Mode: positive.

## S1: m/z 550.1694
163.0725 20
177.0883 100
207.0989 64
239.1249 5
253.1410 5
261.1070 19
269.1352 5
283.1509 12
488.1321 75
Unassigned. tR 477 s.

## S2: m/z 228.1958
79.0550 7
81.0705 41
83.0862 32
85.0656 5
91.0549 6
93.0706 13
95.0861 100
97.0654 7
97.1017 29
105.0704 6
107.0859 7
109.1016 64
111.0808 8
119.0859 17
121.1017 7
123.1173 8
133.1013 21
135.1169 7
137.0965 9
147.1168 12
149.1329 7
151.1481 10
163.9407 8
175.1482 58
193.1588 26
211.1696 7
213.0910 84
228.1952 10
Composition C13H26NO2+; not identified further. Likely class: Fatty Acyls. Confidence 1.00. tR 486 s.
Assigned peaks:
  228.1952 C13H26NO2+ precursor
  211.1696 C13H23O2+ (NH3 lost)
  193.1588 C13H21O+ (H2O + NH3 lost)
  175.1482 C13H19+ (2 H2O + NH3 lost)
  151.1481 C11H19+ (C2H7NO2 lost)
  149.1329 C11H17+ (C2H9NO2 lost)
  147.1168 C11H15+ (C2H11NO2 lost)
  135.1169 C10H15+ (C3H11NO2 lost)
  133.1013 C10H13+ (C3H13NO2 lost)
  123.1173 C9H15+ (C4H11NO2 lost)
  121.1017 C9H13+ (C4H13NO2 lost)
  119.0859 C9H11+ (C4H15NO2 lost)
  111.0808 C7H11O+ (C6H15NO lost)
  109.1016 C8H13+ (C5H13NO2 lost)
  107.0859 C8H11+ (C5H15NO2 lost)
  105.0704 C8H9+ (C5H17NO2 lost)
  97.1017 C7H13+ (C6H13NO2 lost)
  97.0654 C6H9O+ (C7H17NO lost)
  95.0861 C7H11+ (C6H15NO2 lost)
  93.0706 C7H9+ (C6H17NO2 lost)
  91.0549 C7H7+ (C6H19NO2 lost)
  85.0656 C5H9O+ (C8H17NO lost)
  83.0862 C6H11+ (C7H15NO2 lost)
  81.0705 C6H9+ (C7H17NO2 lost)
  79.0550 C6H7+ (C7H19NO2 lost)

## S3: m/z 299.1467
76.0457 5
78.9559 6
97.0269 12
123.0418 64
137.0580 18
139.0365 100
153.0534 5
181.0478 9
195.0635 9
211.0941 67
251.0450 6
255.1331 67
Unknown. tR 503 s.

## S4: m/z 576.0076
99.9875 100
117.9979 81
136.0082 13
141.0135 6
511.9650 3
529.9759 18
No confident match or formula. tR 512 s.

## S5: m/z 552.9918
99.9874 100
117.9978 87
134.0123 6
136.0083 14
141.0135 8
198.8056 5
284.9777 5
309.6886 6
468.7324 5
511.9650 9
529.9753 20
Not annotated. tR 512 s.

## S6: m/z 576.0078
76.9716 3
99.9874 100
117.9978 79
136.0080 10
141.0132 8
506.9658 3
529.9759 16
Not annotated. tR 517 s.

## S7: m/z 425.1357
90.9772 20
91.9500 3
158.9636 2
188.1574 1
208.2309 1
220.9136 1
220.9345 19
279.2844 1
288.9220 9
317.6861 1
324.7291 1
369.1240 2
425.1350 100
Unassigned. tR 538 s.

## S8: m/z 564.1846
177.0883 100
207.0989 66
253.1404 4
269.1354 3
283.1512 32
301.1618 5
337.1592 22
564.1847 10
Not annotated. tR 543 s.

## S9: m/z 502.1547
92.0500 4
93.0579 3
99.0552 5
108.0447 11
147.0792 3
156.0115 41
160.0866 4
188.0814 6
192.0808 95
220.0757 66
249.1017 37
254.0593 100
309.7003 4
Not annotated. tR 548 s.

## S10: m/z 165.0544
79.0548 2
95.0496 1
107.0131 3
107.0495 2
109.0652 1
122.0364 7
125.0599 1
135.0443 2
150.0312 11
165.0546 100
Not annotated. tR 583 s.

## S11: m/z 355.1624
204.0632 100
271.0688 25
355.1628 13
C18H24N2O4, seen as [M+Na]+; assigned to Isoxaben, CCC(C)(CC)c1cc(NC(=O)c2c(OC)cccc2OC)on1. Likely class: Benzene and substituted derivatives. Confidence 0.93. tR 584 s.
Chance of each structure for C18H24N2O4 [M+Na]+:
  93% Isoxaben, CCC(C)(CC)c1cc(NC(=O)c2c(OC)cccc2OC)on1
  7% something else
Assigned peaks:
  355.1628 C18H24N2NaO4+ precursor
  271.0688 C12H12N2NaO4+ (C6H12 lost)
  204.0632 C9H11NNaO3+ (C9H13NO lost)

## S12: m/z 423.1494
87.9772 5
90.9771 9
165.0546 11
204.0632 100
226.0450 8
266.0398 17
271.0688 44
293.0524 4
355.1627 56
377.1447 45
No annotation. tR 585 s.

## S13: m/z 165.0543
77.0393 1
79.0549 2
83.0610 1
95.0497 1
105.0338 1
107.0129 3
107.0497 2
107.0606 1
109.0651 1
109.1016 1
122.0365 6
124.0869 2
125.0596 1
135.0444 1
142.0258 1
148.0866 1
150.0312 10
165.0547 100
Unassigned. tR 589 s.

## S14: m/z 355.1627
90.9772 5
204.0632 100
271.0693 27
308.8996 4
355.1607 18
C18H24N2O4, seen as [M+Na]+; assigned to Isoxaben, CCC(C)(CC)c1cc(NC(=O)c2c(OC)cccc2OC)on1. Likely class: Benzene and substituted derivatives. Confidence 0.92. tR 596 s.
Chance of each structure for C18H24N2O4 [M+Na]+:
  92% Isoxaben, CCC(C)(CC)c1cc(NC(=O)c2c(OC)cccc2OC)on1
  8% something else
Assigned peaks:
  355.1607 C18H24N2NaO4+ precursor
  271.0693 C12H12N2NaO4+ (C6H12 lost)
  204.0632 C9H11NNaO3+ (C9H13NO lost)

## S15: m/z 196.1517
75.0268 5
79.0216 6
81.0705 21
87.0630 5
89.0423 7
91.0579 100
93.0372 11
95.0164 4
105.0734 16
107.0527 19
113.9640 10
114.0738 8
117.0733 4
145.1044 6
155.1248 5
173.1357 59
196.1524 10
No annotation. tR 602 s.

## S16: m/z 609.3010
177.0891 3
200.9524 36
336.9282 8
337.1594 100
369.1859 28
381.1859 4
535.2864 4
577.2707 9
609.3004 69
Not annotated. tR 607 s.

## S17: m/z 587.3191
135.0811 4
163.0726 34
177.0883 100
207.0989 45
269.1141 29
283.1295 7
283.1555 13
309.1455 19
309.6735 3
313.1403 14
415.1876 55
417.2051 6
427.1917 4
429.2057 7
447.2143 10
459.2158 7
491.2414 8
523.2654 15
Unknown. tR 608 s.

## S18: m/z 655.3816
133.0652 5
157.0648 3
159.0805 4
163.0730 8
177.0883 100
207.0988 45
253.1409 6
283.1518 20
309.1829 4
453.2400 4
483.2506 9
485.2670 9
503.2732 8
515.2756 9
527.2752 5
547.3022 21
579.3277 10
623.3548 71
Unassigned. tR 631 s.

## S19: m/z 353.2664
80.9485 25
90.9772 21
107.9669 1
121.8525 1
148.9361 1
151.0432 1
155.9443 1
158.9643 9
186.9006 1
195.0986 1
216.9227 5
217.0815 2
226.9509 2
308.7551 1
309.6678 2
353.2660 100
No annotation. tR 640 s.

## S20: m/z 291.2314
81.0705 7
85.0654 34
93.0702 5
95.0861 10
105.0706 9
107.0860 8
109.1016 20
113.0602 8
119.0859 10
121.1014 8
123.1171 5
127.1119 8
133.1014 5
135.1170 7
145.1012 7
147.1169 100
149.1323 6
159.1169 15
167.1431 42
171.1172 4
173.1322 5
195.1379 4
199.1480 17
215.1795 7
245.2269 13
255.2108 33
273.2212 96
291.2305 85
No confident match or formula. tR 645 s.

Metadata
MS platform: Q Exactive
Run type: standard
Material: 25 xenobiotic standards
Project: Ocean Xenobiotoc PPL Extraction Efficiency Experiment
